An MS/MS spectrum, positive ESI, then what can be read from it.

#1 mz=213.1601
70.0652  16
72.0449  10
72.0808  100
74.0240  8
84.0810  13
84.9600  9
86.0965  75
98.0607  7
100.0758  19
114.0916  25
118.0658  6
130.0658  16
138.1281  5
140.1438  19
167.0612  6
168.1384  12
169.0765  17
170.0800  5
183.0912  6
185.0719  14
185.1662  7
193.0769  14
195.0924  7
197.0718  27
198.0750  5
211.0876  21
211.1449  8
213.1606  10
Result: The ion is C11H21N2O2+. Class: Carboxylic acids and derivatives. Estimated probability 0.96. Elutes at 551 s.

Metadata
Mass spectrometer: maXis
Preparation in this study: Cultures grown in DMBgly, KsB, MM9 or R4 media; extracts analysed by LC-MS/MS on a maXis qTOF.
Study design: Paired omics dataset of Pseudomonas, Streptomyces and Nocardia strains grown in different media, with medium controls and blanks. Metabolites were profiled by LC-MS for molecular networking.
Sample: medium: DMBgly; run type: medium control
Study: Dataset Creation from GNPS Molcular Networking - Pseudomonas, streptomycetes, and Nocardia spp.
Keywords: paired omics, Pseudomonas, Nocardia, Streptomycetes
